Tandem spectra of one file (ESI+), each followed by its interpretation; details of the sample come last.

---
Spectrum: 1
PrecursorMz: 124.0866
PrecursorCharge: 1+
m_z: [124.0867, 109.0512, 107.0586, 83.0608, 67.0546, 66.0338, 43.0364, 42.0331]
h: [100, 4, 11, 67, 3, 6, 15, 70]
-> Ion formula C6H10N3+; adduct and structure open. RT = 13.9 min.
Peaks:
42.0331 C2H4N+ loss of C4H6N2
66.0338 C4H4N+ loss of C2H6N2
83.0608 C4H7N2+ loss of C2H3N
124.0867 precursor

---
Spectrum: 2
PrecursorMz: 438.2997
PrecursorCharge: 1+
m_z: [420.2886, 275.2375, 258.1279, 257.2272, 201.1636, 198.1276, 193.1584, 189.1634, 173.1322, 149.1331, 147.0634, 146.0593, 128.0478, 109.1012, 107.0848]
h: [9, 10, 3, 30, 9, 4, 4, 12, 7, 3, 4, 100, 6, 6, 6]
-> Likely formula C28H39NO3 ([M+H]+, ion C28H40NO3+). RT = 13.5 min.
Peaks:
107.0848 C8H11+
109.1012 C8H13+
146.0593 C9H8NO+
173.1322 C13H17+
189.1634 C14H21+
193.1584 C13H21O+
201.1636 C15H21+
257.2272 C19H29+
275.2375 C19H31O+
420.2886 C28H38NO2+ loss of H2O

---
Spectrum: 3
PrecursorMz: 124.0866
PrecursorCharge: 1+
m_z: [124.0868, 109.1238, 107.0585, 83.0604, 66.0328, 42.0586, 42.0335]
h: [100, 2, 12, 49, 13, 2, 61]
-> Ion formula C6H10N3+; adduct and structure open. RT = 13.7 min.
Peaks:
42.0335 C2H4N+ loss of C4H6N2
66.0328 C4H4N+ loss of C2H6N2
83.0604 C4H7N2+ loss of C2H3N
124.0868 precursor

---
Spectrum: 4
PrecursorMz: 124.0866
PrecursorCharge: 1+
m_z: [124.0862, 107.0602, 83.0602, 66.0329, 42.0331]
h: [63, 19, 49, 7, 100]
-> Ion formula C6H10N3+; adduct and structure open. RT = 13.7 min.
Peaks:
42.0331 C2H4N+ loss of C4H6N2
66.0329 C4H4N+ loss of C2H6N2
83.0602 C4H7N2+ loss of C2H3N
107.0602 C6H7N2+ loss of NH3
124.0862 precursor

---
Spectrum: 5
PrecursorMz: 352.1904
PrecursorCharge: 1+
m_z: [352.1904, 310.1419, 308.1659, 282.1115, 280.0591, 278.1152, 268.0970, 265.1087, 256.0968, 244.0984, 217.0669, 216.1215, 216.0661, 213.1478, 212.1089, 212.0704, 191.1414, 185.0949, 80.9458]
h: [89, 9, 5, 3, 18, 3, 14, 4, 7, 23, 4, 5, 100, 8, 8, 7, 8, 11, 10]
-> Ion formula C22H26NO3+; adduct and structure open. RT = 13.7 min.
Peaks:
185.0949 C13H13O+
212.0704 C13H10NO2+
213.1478 C12H21O3+
216.0661 C12H10NO3+
256.0968 C15H14NO3+ loss of C7H12
268.0970 C16H14NO3+ loss of C6H12
310.1419 C19H20NO3+ loss of C3H6
352.1904 precursor

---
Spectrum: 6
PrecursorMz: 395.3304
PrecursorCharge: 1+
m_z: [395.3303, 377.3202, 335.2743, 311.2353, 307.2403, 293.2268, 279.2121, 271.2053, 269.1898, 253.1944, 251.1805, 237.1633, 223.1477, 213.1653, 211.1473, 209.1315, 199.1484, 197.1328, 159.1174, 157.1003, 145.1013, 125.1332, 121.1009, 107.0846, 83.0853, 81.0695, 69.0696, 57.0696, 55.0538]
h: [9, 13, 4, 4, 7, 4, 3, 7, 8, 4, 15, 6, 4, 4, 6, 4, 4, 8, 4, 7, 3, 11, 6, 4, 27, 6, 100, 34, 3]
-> Likely formula C28H42O ([M+H]+, ion C28H43O+). Likely class: Steroids and steroid derivatives. RT = 14.0 min.
Peaks:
57.0696 C4H9+
69.0696 C5H9+
81.0695 C6H9+
83.0853 C6H11+
121.1009 C9H13+
125.1332 C9H17+
157.1003 C12H13+
197.1328 C15H17+
199.1484 C15H19+
211.1473 C16H19+
237.1633 C18H21+
253.1944 C19H25+
269.1898 C19H25O+
271.2053 C19H27O+
307.2403 C23H31+ loss of C5H12O
335.2743 C25H35+ loss of C3H8O
377.3202 C28H41+ loss of H2O
395.3303 precursor
Structure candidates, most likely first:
CC(C)C(C)C=CC(C)C1CC=C2C3=C(CCC21C)C1(C)CCC(O)CC1=CC3 as [M+H]+ 0.31
Cerevisterol, CC(C)C(C)C=CC(C)C1CCC2C3=CC(O)C4(O)CC(O)CCC4(C)C3CCC21C as [M+H-2H2O]+ 0.14
none of these 0.55

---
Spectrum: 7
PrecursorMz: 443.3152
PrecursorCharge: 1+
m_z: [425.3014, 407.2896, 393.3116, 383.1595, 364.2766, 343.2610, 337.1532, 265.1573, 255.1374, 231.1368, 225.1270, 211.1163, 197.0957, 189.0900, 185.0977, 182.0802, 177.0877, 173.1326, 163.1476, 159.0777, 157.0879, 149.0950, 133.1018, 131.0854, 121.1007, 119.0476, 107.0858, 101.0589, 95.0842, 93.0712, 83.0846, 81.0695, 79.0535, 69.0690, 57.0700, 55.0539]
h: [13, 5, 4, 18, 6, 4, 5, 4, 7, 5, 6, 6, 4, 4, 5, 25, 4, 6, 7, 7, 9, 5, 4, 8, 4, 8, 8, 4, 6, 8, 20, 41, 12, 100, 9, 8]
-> Ion formula C28H43O4+; adduct and structure open. RT = 13.6 min.
Peaks:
55.0539 C4H7+
57.0700 C4H9+
69.0690 C5H9+
79.0535 C6H7+
81.0695 C6H9+
83.0846 C6H11+
107.0858 C8H11+
131.0854 C10H11+
149.0950 C10H13O+
163.1476 C12H19+
173.1326 C13H17+
225.1270 C16H17O+
231.1368 C15H19O2+
255.1374 C17H19O2+
343.2610 C23H35O2+

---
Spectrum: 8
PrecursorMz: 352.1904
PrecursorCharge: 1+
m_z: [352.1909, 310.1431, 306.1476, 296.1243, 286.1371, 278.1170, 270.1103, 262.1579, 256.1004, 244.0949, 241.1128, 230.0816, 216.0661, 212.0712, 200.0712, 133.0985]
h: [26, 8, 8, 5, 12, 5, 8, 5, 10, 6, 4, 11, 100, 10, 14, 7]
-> Ion formula C22H26NO3+; adduct and structure open. RT = 13.9 min.
Peaks:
200.0712 C12H10NO2+
212.0712 C13H10NO2+
216.0661 C12H10NO3+
230.0816 C13H12NO3+
262.1579 C19H20N+ loss of C3H6O3
278.1170 C18H16NO2+ loss of C4H10O
306.1476 C20H20NO2+ loss of C2H6O
310.1431 C19H20NO3+ loss of C3H6
352.1909 precursor

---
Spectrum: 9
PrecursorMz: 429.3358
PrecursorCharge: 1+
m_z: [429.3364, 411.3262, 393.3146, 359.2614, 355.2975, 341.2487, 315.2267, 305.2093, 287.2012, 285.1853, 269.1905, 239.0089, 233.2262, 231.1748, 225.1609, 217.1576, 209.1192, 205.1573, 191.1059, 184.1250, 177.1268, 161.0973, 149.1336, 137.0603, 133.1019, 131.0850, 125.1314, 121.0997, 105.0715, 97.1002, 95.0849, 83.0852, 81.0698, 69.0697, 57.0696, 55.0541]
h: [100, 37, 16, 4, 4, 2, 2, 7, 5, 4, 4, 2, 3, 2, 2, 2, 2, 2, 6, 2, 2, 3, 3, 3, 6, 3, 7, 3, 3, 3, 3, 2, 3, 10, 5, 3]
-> Ion formula C28H45O3+; adduct and structure open. RT = 14.0 min.
Peaks:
55.0541 C4H7+
57.0696 C4H9+
69.0697 C5H9+
81.0698 C6H9+
83.0852 C6H11+
95.0849 C7H11+
97.1002 C7H13+
125.1314 C9H17+
131.0850 C10H11+
133.1019 C10H13+
137.0603 C8H9O2+
177.1268 C12H17O+
191.1059 C12H15O2+
217.1576 C15H21O+
231.1748 C16H23O+
233.2262 C17H29+
269.1905 C19H25O+
285.1853 C19H25O2+
287.2012 C19H27O2+
305.2093 C19H29O3+
355.2975 C25H39O+ loss of C3H6O2
393.3146 C28H41O+ loss of 2 H2O
411.3262 C28H43O2+ loss of H2O
429.3364 precursor

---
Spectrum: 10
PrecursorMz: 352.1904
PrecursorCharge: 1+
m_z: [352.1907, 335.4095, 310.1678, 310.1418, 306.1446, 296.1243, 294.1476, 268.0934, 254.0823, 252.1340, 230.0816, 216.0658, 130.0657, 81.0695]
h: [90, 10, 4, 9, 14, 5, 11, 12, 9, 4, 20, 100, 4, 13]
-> Ion formula C22H26NO3+; adduct and structure open. RT = 13.7 min.
Peaks:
81.0695 C6H9+
130.0657 C9H8N+
216.0658 C12H10NO3+
230.0816 C13H12NO3+
294.1476 C19H20NO2+ loss of C3H6O
352.1907 precursor

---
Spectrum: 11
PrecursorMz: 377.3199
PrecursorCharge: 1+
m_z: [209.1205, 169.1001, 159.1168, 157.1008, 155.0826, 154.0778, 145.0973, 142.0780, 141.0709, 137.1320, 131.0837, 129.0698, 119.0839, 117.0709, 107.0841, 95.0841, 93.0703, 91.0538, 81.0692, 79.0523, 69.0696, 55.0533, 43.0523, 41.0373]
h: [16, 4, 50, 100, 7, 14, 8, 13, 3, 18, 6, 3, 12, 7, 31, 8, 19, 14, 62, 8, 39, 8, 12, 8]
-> Ion formula C28H41+; adduct and structure open. RT = 13.8 min.
Peaks:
55.0533 C4H7+
69.0696 C5H9+
81.0692 C6H9+
91.0538 C7H7+
93.0703 C7H9+
137.1320 C10H17+
142.0780 C11H10+•
154.0778 C12H10+•
157.1008 C12H13+
159.1168 C12H15+

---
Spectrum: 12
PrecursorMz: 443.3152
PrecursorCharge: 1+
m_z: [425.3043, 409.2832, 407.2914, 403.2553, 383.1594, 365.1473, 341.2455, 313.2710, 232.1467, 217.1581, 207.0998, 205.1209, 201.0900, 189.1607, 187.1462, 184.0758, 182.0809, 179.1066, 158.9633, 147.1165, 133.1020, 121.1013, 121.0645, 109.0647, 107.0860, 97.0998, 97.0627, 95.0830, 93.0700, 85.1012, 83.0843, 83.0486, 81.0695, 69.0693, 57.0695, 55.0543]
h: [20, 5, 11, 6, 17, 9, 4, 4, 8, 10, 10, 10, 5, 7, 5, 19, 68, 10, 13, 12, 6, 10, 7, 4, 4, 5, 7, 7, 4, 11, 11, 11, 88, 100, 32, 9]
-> Ion formula C28H43O4+; adduct and structure open. RT = 13.6 min.
Peaks:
55.0543 C4H7+
57.0695 C4H9+
69.0693 C5H9+
81.0695 C6H9+
83.0486 C5H7O+
85.1012 C6H13+
93.0700 C7H9+
107.0860 C8H11+
109.0647 C7H9O+
121.0645 C8H9O+
121.1013 C9H13+
147.1165 C11H15+
179.1066 C11H15O2+
201.0900 C13H13O2+
217.1581 C15H21O+
341.2455 C23H33O2+
425.3043 C28H41O3+ loss of H2O

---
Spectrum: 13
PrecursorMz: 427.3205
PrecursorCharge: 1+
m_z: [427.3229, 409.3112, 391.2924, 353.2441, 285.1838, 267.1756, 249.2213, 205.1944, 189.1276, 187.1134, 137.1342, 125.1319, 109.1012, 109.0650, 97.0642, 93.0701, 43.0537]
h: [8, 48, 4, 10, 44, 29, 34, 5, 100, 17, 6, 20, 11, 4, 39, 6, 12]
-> Ion formula probably C28H43O3+. RT = 13.7 min.
Peaks:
43.0537 C3H7+
93.0701 C7H9+
97.0642 C6H9O+
109.1012 C8H13+
125.1319 C9H17+
189.1276 C13H17O+
205.1944 C15H25+
249.2213 C17H29O+
285.1838 C19H25O2+
409.3112 C28H41O2+ loss of H2O
427.3229 precursor

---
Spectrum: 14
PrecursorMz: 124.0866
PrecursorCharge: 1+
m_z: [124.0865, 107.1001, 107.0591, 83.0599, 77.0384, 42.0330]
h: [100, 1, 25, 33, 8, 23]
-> Ion formula C6H10N3+; adduct and structure open. RT = 13.8 min.
Peaks:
42.0330 C2H4N+ loss of C4H6N2
83.0599 C4H7N2+ loss of C2H3N
124.0865 precursor

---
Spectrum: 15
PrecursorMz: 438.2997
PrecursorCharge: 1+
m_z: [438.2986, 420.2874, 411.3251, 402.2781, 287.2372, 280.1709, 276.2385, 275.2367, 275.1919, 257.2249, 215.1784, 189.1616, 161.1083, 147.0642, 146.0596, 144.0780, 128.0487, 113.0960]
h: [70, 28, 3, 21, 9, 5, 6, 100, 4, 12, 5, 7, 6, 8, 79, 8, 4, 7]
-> Likely formula C28H39NO3 ([M+H]+, ion C28H40NO3+). RT = 13.5 min.
Peaks:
113.0960 C7H13O+
128.0487 C9H6N+
146.0596 C9H8NO+
215.1784 C16H23+
257.2249 C19H29+
275.2367 C19H31O+
287.2372 C20H31O+
402.2781 C28H36NO+ loss of 2 H2O
420.2874 C28H38NO2+ loss of H2O
438.2986 precursor

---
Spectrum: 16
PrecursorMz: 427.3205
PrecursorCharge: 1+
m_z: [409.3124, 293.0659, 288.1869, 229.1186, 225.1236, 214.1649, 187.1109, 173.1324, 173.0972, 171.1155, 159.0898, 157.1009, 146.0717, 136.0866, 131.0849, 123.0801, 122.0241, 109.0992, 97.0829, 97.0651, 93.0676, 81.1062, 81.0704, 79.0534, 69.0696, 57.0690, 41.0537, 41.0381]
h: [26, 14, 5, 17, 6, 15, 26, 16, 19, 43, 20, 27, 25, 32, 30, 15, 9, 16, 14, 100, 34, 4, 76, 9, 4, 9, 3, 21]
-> Ion formula C28H43O3+; adduct and structure open. RT = 13.7 min.
Peaks:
41.0381 C3H5+
57.0690 C4H9+
79.0534 C6H7+
81.0704 C6H9+
97.0651 C6H9O+
123.0801 C8H11O+
131.0849 C10H11+
146.0717 C10H10O+•
157.1009 C12H13+
173.1324 C13H17+
187.1109 C13H15O+
Structure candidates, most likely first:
Testosterone cyclohexylpropionate, CC12CCC(=O)C=C1CCC1C2CCC2(C)C(OC(=O)CCC3CCCCC3)CCC12 as [M+H]+ 0.14
(14alpha,22e)-14-hydroxyergosta-7,22-diene-3,6-dione, CC(C)C(C)C=CC(C)C1CCC2(O)C3=CC(=O)C4CC(=O)CCC4(C)C3CCC12C as [M+H]+ 0.04
CC(C)C(C)C=CC(C)(O)C1C(O)CC2C3CCC4=CC(=O)CCC4(C)C3CCC21CO as [M+H-H2O]+ 0.03
C=C(CCC(C(=O)O)C1CCC2C3CCC4=CC(=O)CCC4(C)C3CCC12C)C(C)C as [M+H]+ 0.03
none of these 0.76

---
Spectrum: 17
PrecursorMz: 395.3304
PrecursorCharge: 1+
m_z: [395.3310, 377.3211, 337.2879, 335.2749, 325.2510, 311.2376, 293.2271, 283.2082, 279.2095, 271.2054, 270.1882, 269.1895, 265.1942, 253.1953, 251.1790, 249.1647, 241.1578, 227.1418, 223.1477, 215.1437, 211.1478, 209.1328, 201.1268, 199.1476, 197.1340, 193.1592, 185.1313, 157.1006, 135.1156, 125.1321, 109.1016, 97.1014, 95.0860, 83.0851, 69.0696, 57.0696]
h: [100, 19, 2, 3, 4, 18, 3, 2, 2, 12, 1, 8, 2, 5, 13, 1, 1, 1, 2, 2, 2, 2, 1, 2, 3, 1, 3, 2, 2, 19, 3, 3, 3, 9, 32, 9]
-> Ion formula C28H43O+; adduct and structure open. RT = 14.0 min.
Peaks:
57.0696 C4H9+
69.0696 C5H9+
83.0851 C6H11+
95.0860 C7H11+
97.1014 C7H13+
109.1016 C8H13+
125.1321 C9H17+
157.1006 C12H13+
185.1313 C14H17+
193.1592 C13H21O+
199.1476 C15H19+
209.1328 C16H17+
211.1478 C16H19+
215.1437 C15H19O+
223.1477 C17H19+
251.1790 C19H23+
253.1953 C19H25+
265.1942 C20H25+
269.1895 C19H25O+
271.2054 C19H27O+
279.2095 C21H27+
293.2271 C22H29+
311.2376 C22H31O+ loss of C6H12
325.2510 C23H33O+ loss of C5H10
337.2879 C25H37+ loss of C3H6O
377.3211 C28H41+ loss of H2O
395.3310 precursor

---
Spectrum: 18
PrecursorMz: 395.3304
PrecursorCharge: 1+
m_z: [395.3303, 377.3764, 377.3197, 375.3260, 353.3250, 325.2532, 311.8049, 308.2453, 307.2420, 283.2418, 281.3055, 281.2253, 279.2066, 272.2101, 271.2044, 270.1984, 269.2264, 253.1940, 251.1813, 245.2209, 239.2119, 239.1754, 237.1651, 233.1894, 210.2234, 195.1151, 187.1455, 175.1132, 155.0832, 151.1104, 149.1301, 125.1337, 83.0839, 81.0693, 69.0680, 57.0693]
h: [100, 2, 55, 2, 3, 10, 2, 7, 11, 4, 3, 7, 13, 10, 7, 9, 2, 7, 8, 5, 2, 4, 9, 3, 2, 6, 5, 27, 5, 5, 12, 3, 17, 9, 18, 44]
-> Ion formula C28H43O+; adduct and structure open. RT = 13.8 min.
Peaks:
57.0693 C4H9+
81.0693 C6H9+
233.1894 C16H25O+
253.1940 C19H25+
270.1984 C19H26O+•
271.2044 C19H27O+
281.2253 C21H29+
283.2418 C21H31+
307.2420 C23H31+ loss of C5H12O
325.2532 C23H33O+ loss of C5H10
377.3197 C28H41+ loss of H2O
395.3303 precursor
Structure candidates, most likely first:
dehydroergosterol, CC(C)C(C)C=CC(C)C1CCC2C3=CC=C4CC(O)CCC4(C)C3=CCC21C as [M+H]+ 0.22
Ergosta-4,6,8,22E-tetraen-11beta-OL, CC(C)C(C)C=CC(C)C1CCC2C3=C(C(O)CC21C)C1(C)CCCC=C1C=C3 as [M+H]+ 0.09
CC(C)C(C)C=CC(C)C1CCC2C3=C(C(O)CC21C)C1(C)CCC(O)CC1=CC3 as [M+H-H2O]+ 0.05
none of these 0.64

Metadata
Organism or sample type: Aspergillus section Flavi
Acquired on: Agilent Quadrupole Time-of-Flight LC/MS
Sample: time: 7 days; material: agar culture plugs; extract: isopropanol:ethyl acetate (1:3) with 1% formic acid; medium: Czapek yeast agar (CYA)
Dataset: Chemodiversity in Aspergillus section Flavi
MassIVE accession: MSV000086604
